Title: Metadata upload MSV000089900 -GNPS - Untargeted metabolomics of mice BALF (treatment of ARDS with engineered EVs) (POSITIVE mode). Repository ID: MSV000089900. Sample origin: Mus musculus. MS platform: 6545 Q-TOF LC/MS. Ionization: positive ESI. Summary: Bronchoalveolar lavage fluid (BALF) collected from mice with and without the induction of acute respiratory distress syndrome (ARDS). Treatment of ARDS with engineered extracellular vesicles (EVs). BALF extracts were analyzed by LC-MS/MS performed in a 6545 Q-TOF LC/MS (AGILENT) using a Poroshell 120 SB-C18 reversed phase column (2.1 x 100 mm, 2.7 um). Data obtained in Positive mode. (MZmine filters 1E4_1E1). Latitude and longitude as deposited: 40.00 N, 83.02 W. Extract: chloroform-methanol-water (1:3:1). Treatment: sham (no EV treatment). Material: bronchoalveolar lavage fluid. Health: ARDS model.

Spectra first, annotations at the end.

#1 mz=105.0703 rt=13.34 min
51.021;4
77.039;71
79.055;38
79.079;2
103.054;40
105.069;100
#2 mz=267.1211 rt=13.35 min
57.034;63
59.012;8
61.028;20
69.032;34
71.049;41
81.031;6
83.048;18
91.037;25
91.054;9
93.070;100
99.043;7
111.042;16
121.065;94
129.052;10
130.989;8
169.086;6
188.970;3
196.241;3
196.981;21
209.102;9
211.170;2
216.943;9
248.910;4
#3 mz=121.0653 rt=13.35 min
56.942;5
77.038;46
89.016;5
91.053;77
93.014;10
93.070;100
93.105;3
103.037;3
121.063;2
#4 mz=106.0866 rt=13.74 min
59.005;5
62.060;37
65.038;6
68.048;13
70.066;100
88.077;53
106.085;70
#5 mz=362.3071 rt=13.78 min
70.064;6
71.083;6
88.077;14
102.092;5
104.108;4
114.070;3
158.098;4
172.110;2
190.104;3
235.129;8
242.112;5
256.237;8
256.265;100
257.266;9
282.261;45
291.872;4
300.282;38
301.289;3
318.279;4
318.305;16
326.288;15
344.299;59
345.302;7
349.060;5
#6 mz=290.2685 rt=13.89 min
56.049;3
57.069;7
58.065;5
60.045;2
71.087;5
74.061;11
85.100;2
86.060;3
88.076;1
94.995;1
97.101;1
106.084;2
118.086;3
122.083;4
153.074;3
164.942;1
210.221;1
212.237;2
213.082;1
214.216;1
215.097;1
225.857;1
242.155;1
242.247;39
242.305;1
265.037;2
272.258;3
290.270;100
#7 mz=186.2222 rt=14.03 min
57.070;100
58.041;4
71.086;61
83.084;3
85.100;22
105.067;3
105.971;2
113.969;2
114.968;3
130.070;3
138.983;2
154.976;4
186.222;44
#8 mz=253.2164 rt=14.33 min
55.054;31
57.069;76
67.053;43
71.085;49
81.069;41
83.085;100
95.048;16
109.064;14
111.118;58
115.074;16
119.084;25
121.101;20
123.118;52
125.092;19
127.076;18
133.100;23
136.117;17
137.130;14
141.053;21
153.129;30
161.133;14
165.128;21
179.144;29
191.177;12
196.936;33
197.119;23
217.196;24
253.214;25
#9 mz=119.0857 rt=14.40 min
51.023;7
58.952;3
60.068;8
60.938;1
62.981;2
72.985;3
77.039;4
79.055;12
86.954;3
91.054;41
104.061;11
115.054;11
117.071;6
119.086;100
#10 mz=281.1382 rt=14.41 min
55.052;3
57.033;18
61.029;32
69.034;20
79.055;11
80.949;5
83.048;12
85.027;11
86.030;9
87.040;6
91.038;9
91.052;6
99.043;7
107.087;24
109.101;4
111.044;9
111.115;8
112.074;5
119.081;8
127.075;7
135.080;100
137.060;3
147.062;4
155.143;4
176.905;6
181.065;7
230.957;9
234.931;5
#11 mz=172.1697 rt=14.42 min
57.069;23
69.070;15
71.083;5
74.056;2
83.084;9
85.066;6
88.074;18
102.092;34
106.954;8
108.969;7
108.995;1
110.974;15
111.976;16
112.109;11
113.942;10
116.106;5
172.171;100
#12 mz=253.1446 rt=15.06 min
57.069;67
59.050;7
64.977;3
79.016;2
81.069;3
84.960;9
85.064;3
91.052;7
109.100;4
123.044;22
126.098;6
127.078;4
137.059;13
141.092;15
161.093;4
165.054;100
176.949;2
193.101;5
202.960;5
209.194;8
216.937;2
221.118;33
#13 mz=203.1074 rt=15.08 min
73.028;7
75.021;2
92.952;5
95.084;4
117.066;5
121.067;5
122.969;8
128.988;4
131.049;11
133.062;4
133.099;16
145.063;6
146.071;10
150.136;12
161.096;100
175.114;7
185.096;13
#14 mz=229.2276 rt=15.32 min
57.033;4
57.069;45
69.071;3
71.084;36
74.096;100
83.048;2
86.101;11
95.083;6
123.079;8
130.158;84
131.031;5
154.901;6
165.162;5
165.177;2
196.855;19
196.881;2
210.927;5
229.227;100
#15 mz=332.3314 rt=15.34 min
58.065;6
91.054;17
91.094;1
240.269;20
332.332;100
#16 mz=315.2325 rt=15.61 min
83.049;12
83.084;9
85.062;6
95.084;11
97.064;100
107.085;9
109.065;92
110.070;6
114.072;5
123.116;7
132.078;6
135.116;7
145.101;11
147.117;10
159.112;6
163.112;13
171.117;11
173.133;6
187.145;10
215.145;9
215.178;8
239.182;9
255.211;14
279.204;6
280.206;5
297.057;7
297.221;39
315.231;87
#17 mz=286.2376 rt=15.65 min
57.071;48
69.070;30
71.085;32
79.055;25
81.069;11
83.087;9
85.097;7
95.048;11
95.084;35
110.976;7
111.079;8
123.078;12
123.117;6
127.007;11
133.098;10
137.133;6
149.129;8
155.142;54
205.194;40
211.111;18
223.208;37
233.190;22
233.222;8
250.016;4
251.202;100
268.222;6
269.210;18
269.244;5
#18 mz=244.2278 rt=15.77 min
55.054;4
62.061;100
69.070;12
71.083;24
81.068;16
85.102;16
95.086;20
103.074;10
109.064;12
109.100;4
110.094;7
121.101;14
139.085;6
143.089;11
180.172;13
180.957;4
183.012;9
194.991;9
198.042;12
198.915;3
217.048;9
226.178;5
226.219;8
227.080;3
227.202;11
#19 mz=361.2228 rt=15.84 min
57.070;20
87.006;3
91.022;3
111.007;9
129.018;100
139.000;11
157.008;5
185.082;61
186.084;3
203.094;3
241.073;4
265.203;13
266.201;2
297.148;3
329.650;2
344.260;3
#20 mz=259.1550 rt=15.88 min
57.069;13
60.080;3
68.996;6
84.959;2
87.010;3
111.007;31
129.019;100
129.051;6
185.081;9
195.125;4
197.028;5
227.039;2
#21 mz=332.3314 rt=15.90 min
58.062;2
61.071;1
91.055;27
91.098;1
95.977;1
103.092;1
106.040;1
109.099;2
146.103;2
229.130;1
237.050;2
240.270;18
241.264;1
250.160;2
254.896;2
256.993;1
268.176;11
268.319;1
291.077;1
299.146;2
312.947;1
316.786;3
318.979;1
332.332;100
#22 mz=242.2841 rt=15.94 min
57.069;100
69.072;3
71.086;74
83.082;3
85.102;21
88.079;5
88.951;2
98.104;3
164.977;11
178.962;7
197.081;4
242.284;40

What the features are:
1 (105.0703): Ion formula C8H9+; adduct and structure open.
Peak formulas, by exact mass: 77.039 C6H5+ loss of C2H4; 79.055 C6H7+ loss of C2H2; 105.069 C8H9+ precursor
2 (267.1211): Ion formula C14H19O5+; adduct and structure open.
Possible structures for C14H20O6 [M+H-H2O]+ (probability): Cc1ccc(C2OC(CO)C(O)C(C(O)CO)O2)cc1 (0.06); Cc1ccc(C2OCC(O)C(C(O)C(O)CO)O2)cc1 (0.06); something else (0.88)
Peak formulas, by exact mass: 57.034 C3H5O+; 59.012 C2H3O2+; 61.028 C2H5O2+; 69.032 C4H5O+ loss of C10H14O4; 71.049 C4H7O+ loss of C10H12O4; 83.048 C5H7O+ loss of C9H12O4; 91.054 C7H7+ loss of C7H12O5; 93.070 C7H9+ loss of C7H10O5; 99.043 C5H7O2+ loss of C9H12O3; 111.042 C6H7O2+ loss of C8H12O3; 121.065 C8H9O+ loss of C6H10O4; 129.052 C6H9O3+ loss of C8H10O2; 169.086 C9H13O3+ loss of C5H6O2
3 (121.0653): Ion formula C8H9O+; adduct and structure open. Class: Benzene and substituted derivatives.
Peak formulas, by exact mass: 77.038 C6H5+ loss of C2H4O; 91.053 C7H7+ loss of CH2O; 93.070 C7H9+ loss of CO; 121.063 C8H9O+ precursor
4 (106.0866): Best structure, with high confidence: Diethanolamine, OCCNCCO (C4H11NO2, [M+H]+). Class: Organonitrogen compounds.
Possible structures for C4H11NO2 [M+H]+ (probability): Diethanolamine, OCCNCCO (0.92); something else (0.08)
Peak formulas, by exact mass: 62.060 C2H8NO+ loss of C2H4O; 70.066 C4H8N+ loss of 2 H2O; 88.077 C4H10NO+ loss of H2O; 106.085 C4H12NO2+ precursor
5 (362.3071): Ion formula C23H40NO2+; adduct and structure open.
Peak formulas, by exact mass: 70.064 C4H8N+; 71.083 C5H11+; 88.077 C4H10NO+; 102.092 C5H12NO+; 104.108 C5H14NO+; 256.265 C16H34NO+ loss of C7H6O
6 (290.2685): C16H36NO3+; most likely C16H35NO3 as [M+H]+. No structure assigned. Class: Organonitrogen compounds.
Possible structures for C16H35NO3 [M+H]+ (probability): N,N-bis(2-hydroxyethyl)dodecan-1-amine oxide, CCCCCCCCCCCC[N+]([O-])(CCO)CCO (0.49); something else (0.51)
Peak formulas, by exact mass: 56.049 C3H6N+; 57.069 C4H9+; 58.065 C3H8N+; 60.045 C2H6NO+; 71.087 C5H11+; 74.061 C3H8NO+; 85.100 C6H13+; 86.060 C4H8NO+; 118.086 C5H12NO2+ loss of C11H24O; 212.237 C14H30N+ loss of C2H6O3; 242.247 C15H32NO+ loss of CH4O2; 272.258 C16H34NO2+ loss of H2O; 290.270 C16H36NO3+ precursor
7 (186.2222): Ion formula C12H28N+; adduct and structure open. Class: Organonitrogen compounds.
Peak formulas, by exact mass: 57.070 C4H9+ loss of C8H19N; 71.086 C5H11+ loss of C7H17N; 85.100 C6H13+ loss of C6H15N; 186.222 C12H28N+ precursor
8 (253.2164): Tentative composition C16H29O2+.
Peak formulas, by exact mass: 55.054 C4H7+ loss of C12H22O2; 57.069 C4H9+ loss of C12H20O2; 67.053 C5H7+ loss of C11H22O2; 71.085 C5H11+ loss of C11H18O2; 81.069 C6H9+ loss of C10H20O2; 83.085 C6H11+ loss of C10H18O2; 95.048 C6H7O+ loss of C10H22O; 109.064 C7H9O+ loss of C9H20O; 111.118 C8H15+ loss of C8H14O2; 115.074 C6H11O2+ loss of C10H18; 119.084 C9H11+ loss of C7H18O2; 121.101 C9H13+ loss of C7H16O2; 123.118 C9H15+ loss of C7H14O2; 127.076 C7H11O2+ loss of C9H18; 133.100 C10H13+ loss of C6H16O2; 153.129 C10H17O+ loss of C6H12O; 165.128 C11H17O+ loss of C5H12O; 179.144 C12H19O+ loss of C4H10O; 191.177 C14H23+ loss of C2H6O2; 217.196 C16H25+ loss of 2 H2O; 253.214 C16H29O2+ precursor
9 (119.0857): Ion formula C9H11+; adduct and structure open.
Peak formulas, by exact mass: 51.023 C4H3+ loss of C5H8; 77.039 C6H5+ loss of C3H6; 79.055 C6H7+ loss of C3H4; 91.054 C7H7+ loss of C2H4; 119.086 C9H11+ precursor
10 (281.1382): Ion formula C15H21O5+; adduct and structure open.
Possible structures for C15H22O6 [M+H-H2O]+ (probability): Cc1ccc(C2OC(CO)C(O)C(C(O)CO)O2)cc1C (0.18); Cc1ccc(C2OCC(O)C(C(O)C(O)CO)O2)cc1C (0.08); something else (0.74)
Peak formulas, by exact mass: 57.033 C3H5O+; 61.029 C2H5O2+; 69.034 C4H5O+; 79.055 C6H7+; 83.048 C5H7O+ loss of C10H14O4; 85.027 C4H5O2+ loss of C11H16O3; 91.038 C3H7O3+ loss of C12H14O2; 99.043 C5H7O2+ loss of C10H14O3; 107.087 C8H11+ loss of C7H10O5; 109.101 C8H13+ loss of C7H8O5; 111.044 C6H7O2+ loss of C9H14O3; 111.115 C8H15+ loss of C7H6O5; 127.075 C7H11O2+ loss of C8H10O3; 135.080 C9H11O+ loss of C6H10O4; 181.065 C13H9O+ loss of C2H12O4
11 (172.1697): C10H22NO+; most likely C10H21NO as [M+H]+. No structure assigned.
Possible structures for C10H21NO [M+H]+ (probability): Decanamide, CCCCCCCCCC(N)=O (0.34); something else (0.66)
Peak formulas, by exact mass: 57.069 C4H9+ loss of C6H13NO; 69.070 C5H9+ loss of C5H13NO; 83.084 C6H11+ loss of C4H11NO; 85.066 C5H9O+ loss of C5H13N; 88.074 C4H10NO+ loss of C6H12; 102.092 C5H12NO+ loss of C5H10; 116.106 C6H14NO+ loss of C4H8; 172.171 C10H22NO+ precursor
12 (253.1446): C14H21O4+; most likely C14H20O4 as [M+H]+. No structure assigned.
Peak formulas, by exact mass: 57.069 C4H9+ loss of C10H12O4; 59.050 C3H7O+ loss of C11H14O3; 109.100 C8H13+ loss of C6H8O4; 123.044 C7H7O2+ loss of C7H14O2; 137.059 C8H9O2+ loss of C6H12O2; 141.092 C8H13O2+ loss of C6H8O2; 165.054 C9H9O3+ loss of C5H12O; 221.118 C13H17O3+ loss of CH4O
13 (203.1074): Ion formula C13H15O2+; adduct and structure open.
Peak formulas, by exact mass: 73.028 C3H5O2+ loss of C10H10; 131.049 C9H7O+ loss of C4H8O; 133.099 C10H13+ loss of C3H2O2; 145.063 C10H9O+ loss of C3H6O; 161.096 C11H13O+ loss of C2H2O; 185.096 C13H13O+ loss of H2O
14 (229.2276): C13H29N2O+; most likely C13H28N2O as [M+H]+. No structure assigned. Class: Organic carbonic acids and derivatives.
Possible structures for C13H28N2O [M+H]+ (probability): 1-butyl-3-octylurea, CCCCCCCCNC(=O)NCCCC (0.48); something else (0.52)
Peak formulas, by exact mass: 57.033 C3H5O+ loss of C10H24N2; 57.069 C4H9+ loss of C9H20N2O; 71.084 C5H11+ loss of C8H18N2O; 74.096 C4H12N+ loss of C9H17NO; 95.083 C7H11+ loss of C6H18N2O; 123.079 C8H11O+ loss of C5H18N2; 130.158 C8H20N+ loss of C5H9NO; 165.162 C12H21+ loss of CH8N2O; 229.227 C13H29N2O+ precursor
15 (332.3314): Benzyl-dimethyl-tetradecylammonium, CCCCCCCCCCCCCC[N+](C)(C)Cc1ccccc1 or a close isomer (C23H42N, [M]+). Class: Benzene and substituted derivatives.
Possible structures for C23H42N [M]+ (probability): Benzyl-dimethyl-tetradecylammonium, CCCCCCCCCCCCCC[N+](C)(C)Cc1ccccc1 (0.96); something else (0.04)
Peak formulas, by exact mass: 58.065 C3H8N+; 91.054 C7H7+; 240.269 C16H34N+ loss of C7H8; 332.332 C23H42N+ precursor
16 (315.2325): Level 3: C21H30O2 | [M+H]+ | progesterone or isomer | CC(=O)C1CCC2C3CCC4=CC(=O)CCC4(C)C3CCC12C The spectrum does not separate it from CC(=O)C1CCC2C3CC=C4CC(=O)CCC4(C)C3CCC12C. Belongs to Steroids and steroid derivatives.
Peak formulas, by exact mass: 83.049 C5H7O+; 95.084 C7H11+; 97.064 C6H9O+; 107.085 C8H11+; 109.065 C7H9O+; 135.116 C10H15+ loss of C11H16O2; 145.101 C11H13+ loss of C10H18O2; 147.117 C11H15+ loss of C10H16O2; 163.112 C11H15O+ loss of C10H16O; 171.117 C13H15+ loss of C8H16O2; 173.133 C13H17+ loss of C8H14O2; 187.145 C14H19+ loss of C7H12O2; 215.178 C16H23+ loss of C5H8O2; 255.211 C19H27+ loss of C2H4O2; 297.221 C21H29O+ loss of H2O; 315.231 C21H31O2+ precursor
17 (286.2376): C16H32NO3+; most likely C16H28O3 as [M+NH4]+. No structure assigned.
Peak formulas, by exact mass: 57.071 C4H9+; 69.070 C5H9+; 71.085 C5H11+; 79.055 C6H7+; 81.069 C6H9+; 83.087 C6H11+; 95.048 C6H7O+ loss of C10H25NO2; 95.084 C7H11+ loss of C9H21NO3; 111.079 C7H11O+ loss of C9H21NO2; 123.078 C8H11O+ loss of C8H21NO2; 123.117 C9H15+ loss of C7H17NO3; 137.133 C10H17+ loss of C6H15NO3; 155.142 C10H19O+ loss of C6H13NO2; 205.194 C15H25+ loss of CH7NO3; 233.190 C16H25O+ loss of 2 H2O + NH3; 251.202 C16H27O2+ loss of H2O + NH3; 269.210 C16H29O3+ loss of NH3
18 (244.2278): [M+H]+ of NAE 12:0, C14H29NO2 (rule-based lipid annotation).
Peak formulas, by exact mass: 55.054 C4H7+ loss of C10H23NO2; 62.061 C2H8NO+ loss of C12H22O; 69.070 C5H9+ loss of C9H21NO2; 71.083 C5H11+ loss of C9H19NO2; 81.068 C6H9+ loss of C8H21NO2; 85.102 C6H13+ loss of C8H17NO2; 95.086 C7H11+ loss of C7H19NO2; 103.074 C5H11O2+ loss of C9H19N; 109.064 C7H9O+ loss of C7H21NO; 110.094 C7H12N+ loss of C7H18O2; 121.101 C9H13+ loss of C5H17NO2; 227.202 C14H27O2+ loss of NH3
19 (361.2228): [M+H]+ of Tributyl citrate (C18H32O7); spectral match. CCCCOC(=O)CC(O)(CC(=O)OCCCC)C(=O)OCCCC. Class: Carboxylic acids and derivatives.
Peak formulas, by exact mass: 57.070 C4H9+ from *CCCC; 111.007 C5H3O3+; 129.018 C5H5O4+; 185.082 C9H13O4+ loss of C9H20O3
20 (259.1550): C13H23O5+; most likely C13H22O5 as [M+H]+. No structure assigned. Class: Keto acids and derivatives.
Possible structures for C13H22O5 [M+H]+ (probability): bis(2-methylpropyl) 3-oxopentanedioate, CC(C)COC(=O)CC(=O)CC(=O)OCC(C)C (0.13); dibutyl 3-oxopentanedioate, CCCCOC(=O)CC(=O)CC(=O)OCCCC (0.08); dibutyl 2-acetylpropanedioate, CCCCOC(=O)C(C(C)=O)C(=O)OCCCC (0.06); bis(2-methylpropyl) 2-acetylpropanedioate, CC(=O)C(C(=O)OCC(C)C)C(=O)OCC(C)C (0.05); something else (0.68)
Peak formulas, by exact mass: 57.069 C4H9+; 68.996 C3HO2+ loss of C10H22O3; 111.007 C5H3O3+ loss of C8H20O2; 129.019 C5H5O4+ loss of C8H18O; 185.081 C9H13O4+ loss of C4H10O
21 (332.3314): Benzyl-dimethyl-tetradecylammonium, CCCCCCCCCCCCCC[N+](C)(C)Cc1ccccc1 or a close isomer (C23H42N, [M]+). Class: Benzene and substituted derivatives.
Possible structures for C23H42N [M]+ (probability): Benzyl-dimethyl-tetradecylammonium, CCCCCCCCCCCCCC[N+](C)(C)Cc1ccccc1 (0.39); something else (0.61)
Peak formulas, by exact mass: 91.055 C7H7+; 240.270 C16H34N+ loss of C7H8; 332.332 C23H42N+ precursor
22 (242.2841): Ion formula C16H36N+; adduct and structure open. Class: Organonitrogen compounds.
Peak formulas, by exact mass: 57.069 C4H9+ loss of C12H27N; 71.086 C5H11+ loss of C11H25N; 85.102 C6H13+ loss of C10H23N; 242.284 C16H36N+ precursor
